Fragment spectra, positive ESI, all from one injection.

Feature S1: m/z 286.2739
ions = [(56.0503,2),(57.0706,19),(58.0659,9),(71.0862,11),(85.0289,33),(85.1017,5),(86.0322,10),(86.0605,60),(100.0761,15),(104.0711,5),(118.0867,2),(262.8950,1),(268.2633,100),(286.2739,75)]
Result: C17H36NO2+; most likely C17H35NO2 as [M+H]+. No structure assigned. It comes off at 5.5 min.
Peaks: m/z 57.0706 C4H9+ | m/z 58.0659 C3H8N+ | m/z 71.0862 C5H11+ | m/z 85.0289 C4H5O2+ | m/z 85.1017 C6H13+ | m/z 86.0605 C4H8NO+ | m/z 100.0761 C5H10NO+ | m/z 104.0711 C4H10NO2+ | m/z 268.2633 C17H34NO+ (loss of H2O) | m/z 286.2739 precursor

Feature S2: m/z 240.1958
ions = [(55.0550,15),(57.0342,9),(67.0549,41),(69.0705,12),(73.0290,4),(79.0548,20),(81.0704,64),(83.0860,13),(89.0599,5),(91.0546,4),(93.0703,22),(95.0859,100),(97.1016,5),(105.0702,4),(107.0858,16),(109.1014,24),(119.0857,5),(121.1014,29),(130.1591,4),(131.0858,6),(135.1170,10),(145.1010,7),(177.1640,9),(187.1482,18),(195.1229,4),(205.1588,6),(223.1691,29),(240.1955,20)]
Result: The ion is C14H26NO2+. It comes off at 5.5 min.
Peaks: m/z 55.0550 C4H7+ | m/z 57.0342 C3H5O+ | m/z 67.0549 C5H7+ | m/z 69.0705 C5H9+ | m/z 73.0290 C3H5O2+ | m/z 79.0548 C6H7+ | m/z 81.0704 C6H9+ | m/z 83.0860 C6H11+ | m/z 91.0546 C7H7+ | m/z 93.0703 C7H9+ | m/z 95.0859 C7H11+ | m/z 97.1016 C7H13+ | m/z 105.0702 C8H9+ | m/z 107.0858 C8H11+ | m/z 109.1014 C8H13+ | m/z 119.0857 C9H11+ | m/z 121.1014 C9H13+ | m/z 131.0858 C10H11+ | m/z 135.1170 C10H15+ | m/z 145.1010 C11H13+ (loss of C3H13NO2) | m/z 177.1640 C13H21+ (loss of CH5NO2) | m/z 187.1482 C14H19+ (loss of 2 H2O + NH3) | m/z 205.1588 C14H21O+ (loss of H2O + NH3) | m/z 223.1691 C14H23O2+ (loss of NH3) | m/z 240.1955 precursor

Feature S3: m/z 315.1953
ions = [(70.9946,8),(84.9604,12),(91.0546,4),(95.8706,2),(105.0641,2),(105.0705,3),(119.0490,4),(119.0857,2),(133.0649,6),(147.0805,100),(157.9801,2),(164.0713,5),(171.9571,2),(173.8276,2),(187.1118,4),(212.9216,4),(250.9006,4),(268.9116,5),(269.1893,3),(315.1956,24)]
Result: The ion is C20H27O3+. It comes off at 5.5 min.
Peaks: m/z 91.0546 C7H7+ | m/z 133.0649 C9H9O+ | m/z 147.0805 C10H11O+ | m/z 187.1118 C13H15O+ | m/z 315.1956 precursor
Chance of each structure for C20H26O3 [M+H]+: 47% CC(C)c1ccc2c(c1)C(=O)CC1C(C)(C(=O)O)CCCC21C | 4% C=CCOc1ccc2c(c1)C1(C)CCCC(C)(C(=O)O)C1CC2 | 3% C=C(C)c1ccc2c(c1)CCC1C(C)(CCCC1(C)C(=O)O)O2 | 46% other

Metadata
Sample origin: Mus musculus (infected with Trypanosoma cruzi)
Instrument: Q Exactive
Run details: extract: methanol (100%); treatment: carnitine; health: acute Chagas disease; material: blood plasma; latitude and longitude as deposited: 35.19 N, 97.44 W; method: polar C18, positive mode, Q Exactive
Dataset: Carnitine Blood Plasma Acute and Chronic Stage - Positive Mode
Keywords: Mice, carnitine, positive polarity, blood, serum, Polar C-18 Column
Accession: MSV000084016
